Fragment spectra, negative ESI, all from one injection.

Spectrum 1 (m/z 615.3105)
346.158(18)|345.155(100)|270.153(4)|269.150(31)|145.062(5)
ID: Assigned ions: 269.150 C13H21N2O4-, 145.062 C5H9N2O3-. Ion formula C29H47N2O12-; adduct and structure open. Class: Carboxylic acids and derivatives. Confidence 0.96. Elutes at 4.7 min. Energy setting: 15.

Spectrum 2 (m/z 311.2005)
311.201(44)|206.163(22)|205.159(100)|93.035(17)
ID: Fragment formulas: 205.159 C14H21O-, 93.035 C6H5O-. C21H27O2-; most likely C21H28O2 as [M-H]-. No structure assigned. Class: Benzene and substituted derivatives. Confidence 0.98. Elutes at 9.4 min. Energy setting: 15.
Ranked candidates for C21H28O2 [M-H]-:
CC(C)(C)c1cc(Cc2ccccc2O)c(O)c(C(C)(C)C)c1 (in silico): 0.14
2,6-ditert-butyl-4-[(2-hydroxyphenyl)methyl]phenol, CC(C)(C)c1cc(Cc2ccccc2O)cc(C(C)(C)C)c1O: 0.09
not listed: 0.77

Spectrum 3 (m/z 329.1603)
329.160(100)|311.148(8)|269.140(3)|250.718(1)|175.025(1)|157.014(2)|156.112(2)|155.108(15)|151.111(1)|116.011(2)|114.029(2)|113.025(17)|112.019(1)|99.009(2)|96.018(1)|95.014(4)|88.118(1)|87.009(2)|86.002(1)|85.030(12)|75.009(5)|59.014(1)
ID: Fragment formulas: 155.108 C9H15O2-, 113.025 C5H5O3-, 85.030 C4H5O2-. Best ion formula, uncertain: C16H25O7-. Confidence 0.86. Elutes at 6.7 min. Energy setting: 15.

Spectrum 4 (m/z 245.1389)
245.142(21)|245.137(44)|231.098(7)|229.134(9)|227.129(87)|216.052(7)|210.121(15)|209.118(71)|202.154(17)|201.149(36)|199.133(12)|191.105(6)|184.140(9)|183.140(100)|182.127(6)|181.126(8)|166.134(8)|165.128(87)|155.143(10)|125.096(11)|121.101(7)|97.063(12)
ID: Fragment formulas: 183.140 C11H19O2-, 165.128 C11H17O-. Ion formula C12H21O5-; adduct and structure open. Confidence 1.00. Elutes at 4.8 min. Energy setting: 15.

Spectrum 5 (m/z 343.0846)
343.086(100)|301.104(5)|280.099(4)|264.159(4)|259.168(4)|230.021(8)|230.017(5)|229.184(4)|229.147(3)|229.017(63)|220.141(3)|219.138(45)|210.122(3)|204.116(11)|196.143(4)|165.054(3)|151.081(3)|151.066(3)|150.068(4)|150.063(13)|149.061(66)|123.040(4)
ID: C15H19O7S-; most likely C15H20O7S as [M-H]-. No structure assigned. Confidence 0.91. Elutes at 6.1 min. Energy setting: 15.
Ranked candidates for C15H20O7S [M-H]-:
gamma-CEHC sulfate, Cc1c(OS(=O)(=O)O)cc2c(c1C)OC(C)(CCC(=O)O)CC2: 0.53
not listed: 0.47

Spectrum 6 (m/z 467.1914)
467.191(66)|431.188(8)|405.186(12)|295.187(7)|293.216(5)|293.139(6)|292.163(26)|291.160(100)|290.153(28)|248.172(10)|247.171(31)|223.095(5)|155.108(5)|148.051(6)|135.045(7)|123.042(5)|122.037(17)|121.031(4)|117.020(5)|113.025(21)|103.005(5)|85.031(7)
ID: Fragments: 291.160 C17H23O4-, 247.171 C16H23O2-, 135.045 C8H7O2-, 113.025 C5H5O3-. C23H31O10-; most likely C23H32O10 as [M-H]-. No structure assigned. Confidence 0.92. Elutes at 6.8 min. Energy setting: 15.

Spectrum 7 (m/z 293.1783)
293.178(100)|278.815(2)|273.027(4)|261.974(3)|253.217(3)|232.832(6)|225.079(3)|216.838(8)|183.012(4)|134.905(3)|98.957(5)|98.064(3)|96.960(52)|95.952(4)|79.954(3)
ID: C14H29O4S-; most likely C14H30O4S as [M-H]-. No structure assigned. Class: Organic sulfuric acids and derivatives. Confidence 0.94. Elutes at 8.2 min. Energy setting: 15.
Ranked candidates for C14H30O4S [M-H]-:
sodium-tetradecyl-sulfate, CCCCC(CC)CCC(CC(C)C)OS(=O)(=O)O: 0.17
Myristyl sulfate, CCCCCCCCCCCCCCOS(=O)(=O)O: 0.11
not listed: 0.72

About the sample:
Instrument: Waters SYNAPT G2-S
